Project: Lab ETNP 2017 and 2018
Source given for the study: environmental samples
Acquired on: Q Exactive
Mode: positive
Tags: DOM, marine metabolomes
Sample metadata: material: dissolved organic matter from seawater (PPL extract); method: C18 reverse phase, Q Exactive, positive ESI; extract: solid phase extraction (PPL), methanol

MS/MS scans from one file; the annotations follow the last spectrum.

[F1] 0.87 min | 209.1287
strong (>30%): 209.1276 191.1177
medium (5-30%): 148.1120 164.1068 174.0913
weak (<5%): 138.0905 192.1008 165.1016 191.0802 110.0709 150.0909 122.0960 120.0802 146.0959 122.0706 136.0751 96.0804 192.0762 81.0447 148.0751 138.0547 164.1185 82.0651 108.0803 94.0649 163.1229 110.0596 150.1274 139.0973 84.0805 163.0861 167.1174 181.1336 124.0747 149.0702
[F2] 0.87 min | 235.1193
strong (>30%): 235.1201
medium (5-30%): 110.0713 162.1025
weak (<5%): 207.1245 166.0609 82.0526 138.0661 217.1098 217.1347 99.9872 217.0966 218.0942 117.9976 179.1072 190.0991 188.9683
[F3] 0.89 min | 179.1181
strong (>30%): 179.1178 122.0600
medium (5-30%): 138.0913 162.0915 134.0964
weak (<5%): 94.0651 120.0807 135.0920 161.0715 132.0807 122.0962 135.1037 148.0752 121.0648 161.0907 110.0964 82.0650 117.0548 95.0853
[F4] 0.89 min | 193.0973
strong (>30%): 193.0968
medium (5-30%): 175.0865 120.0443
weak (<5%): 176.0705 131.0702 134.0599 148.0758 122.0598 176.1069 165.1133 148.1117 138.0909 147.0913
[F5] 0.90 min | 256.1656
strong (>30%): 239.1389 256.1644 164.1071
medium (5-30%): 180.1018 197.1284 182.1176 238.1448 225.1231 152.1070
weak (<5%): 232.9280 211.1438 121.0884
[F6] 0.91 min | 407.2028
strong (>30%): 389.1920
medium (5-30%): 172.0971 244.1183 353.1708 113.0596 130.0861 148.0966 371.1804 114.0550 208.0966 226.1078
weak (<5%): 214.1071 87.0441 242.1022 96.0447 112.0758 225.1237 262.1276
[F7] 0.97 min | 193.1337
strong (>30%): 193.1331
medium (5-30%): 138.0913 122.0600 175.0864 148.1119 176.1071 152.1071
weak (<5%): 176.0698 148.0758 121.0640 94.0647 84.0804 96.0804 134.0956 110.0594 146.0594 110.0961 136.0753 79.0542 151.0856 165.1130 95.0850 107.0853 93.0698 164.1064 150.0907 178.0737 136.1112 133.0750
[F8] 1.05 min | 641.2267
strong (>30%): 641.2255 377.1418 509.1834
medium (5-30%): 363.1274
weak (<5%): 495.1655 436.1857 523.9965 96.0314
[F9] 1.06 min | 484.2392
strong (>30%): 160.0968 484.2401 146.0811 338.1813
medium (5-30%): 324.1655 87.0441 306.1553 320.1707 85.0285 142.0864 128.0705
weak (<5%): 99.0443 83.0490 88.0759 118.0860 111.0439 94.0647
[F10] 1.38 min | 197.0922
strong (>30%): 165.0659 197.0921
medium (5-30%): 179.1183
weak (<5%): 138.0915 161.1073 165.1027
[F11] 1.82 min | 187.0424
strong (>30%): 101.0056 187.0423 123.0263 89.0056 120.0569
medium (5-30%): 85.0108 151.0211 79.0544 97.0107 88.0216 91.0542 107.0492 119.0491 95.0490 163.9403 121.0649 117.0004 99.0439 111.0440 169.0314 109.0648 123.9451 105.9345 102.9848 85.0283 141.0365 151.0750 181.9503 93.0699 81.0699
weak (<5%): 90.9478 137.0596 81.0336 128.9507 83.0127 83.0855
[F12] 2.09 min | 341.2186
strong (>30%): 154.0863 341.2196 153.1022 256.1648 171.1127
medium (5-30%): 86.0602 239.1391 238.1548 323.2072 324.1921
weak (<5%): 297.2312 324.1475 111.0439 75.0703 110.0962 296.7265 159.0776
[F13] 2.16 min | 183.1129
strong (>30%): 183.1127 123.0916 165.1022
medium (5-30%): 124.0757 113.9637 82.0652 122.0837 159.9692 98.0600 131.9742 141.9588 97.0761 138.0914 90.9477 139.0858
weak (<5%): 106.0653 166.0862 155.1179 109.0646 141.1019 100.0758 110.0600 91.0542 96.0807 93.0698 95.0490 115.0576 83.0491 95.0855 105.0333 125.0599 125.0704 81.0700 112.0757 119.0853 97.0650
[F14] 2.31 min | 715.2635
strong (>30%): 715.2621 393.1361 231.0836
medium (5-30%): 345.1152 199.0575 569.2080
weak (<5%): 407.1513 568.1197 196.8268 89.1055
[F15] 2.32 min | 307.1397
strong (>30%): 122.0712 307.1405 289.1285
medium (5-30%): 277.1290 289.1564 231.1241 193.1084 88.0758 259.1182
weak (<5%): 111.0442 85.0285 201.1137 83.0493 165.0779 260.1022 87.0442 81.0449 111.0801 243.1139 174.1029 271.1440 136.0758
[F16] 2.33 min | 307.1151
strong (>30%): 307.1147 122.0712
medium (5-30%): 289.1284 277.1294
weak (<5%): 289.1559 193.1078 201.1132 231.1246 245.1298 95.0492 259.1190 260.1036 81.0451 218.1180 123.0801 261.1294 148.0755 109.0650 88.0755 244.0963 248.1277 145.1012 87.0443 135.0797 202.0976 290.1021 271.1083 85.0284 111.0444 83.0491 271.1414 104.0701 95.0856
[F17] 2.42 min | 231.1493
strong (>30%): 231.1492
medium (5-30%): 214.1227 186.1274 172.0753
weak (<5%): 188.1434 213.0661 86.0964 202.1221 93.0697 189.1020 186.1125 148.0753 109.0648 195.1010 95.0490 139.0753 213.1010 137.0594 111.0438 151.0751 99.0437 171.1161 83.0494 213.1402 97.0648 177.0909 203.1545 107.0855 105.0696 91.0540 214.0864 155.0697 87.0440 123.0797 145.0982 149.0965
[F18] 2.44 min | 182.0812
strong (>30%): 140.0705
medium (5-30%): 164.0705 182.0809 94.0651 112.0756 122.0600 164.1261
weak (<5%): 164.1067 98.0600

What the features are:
F1 (209.1287): Ion formula C11H17N2O2+; adduct and structure open.
F2 (235.1193): Tentative: Cyclo(his-pro) (C11H14N4O2, [M+H]+), O=C1NC(Cc2cnc[nH]2)C(=O)N2CCCC12, or a close isomer. Belongs to Carboxylic acids and derivatives.
F3 (179.1181): Ion formula C10H15N2O+; adduct and structure open.
F4 (193.0973): Ion formula C10H13N2O2+; adduct and structure open.
F5 (256.1656): Ion formula C12H22N3O3+; adduct and structure open.
F6 (407.2028): Ion formula probably C17H31N2O9+.
F7 (193.1337): Ion formula C11H17N2O+; adduct and structure open.
F8 (641.2267): Likely formula C24H42O18 ([M+Na]+, ion C24H42NaO18+). Likely class: Organooxygen compounds.
F9 (484.2392): The ion is best explained as C20H38NO12+.
F10 (197.0922): Ion formula C9H13N2O3+; adduct and structure open.
F11 (187.0424): Ion formula probably C8H11O3S+.
F12 (341.2186): Ion formula C16H29N4O4+; adduct and structure open.
F13 (183.1129): Ion formula probably C9H15N2O2+.
F14 (715.2635): Likely formula C27H48O20 ([M+Na]+, ion C27H48NaO20+). Likely class: Organooxygen compounds.
F15 (307.1397): Level 4: C14H18N4O4 | [M+H]+.
F16 (307.1151): Likely formula C14H20O6 ([M+Na]+, ion C14H20NaO6+). Another ion of the same compound would help confirm this.
F17 (231.1493): Ion formula C14H19N2O+; adduct and structure open.
F18 (182.0812): Ion formula C9H12NO3+; adduct and structure open.
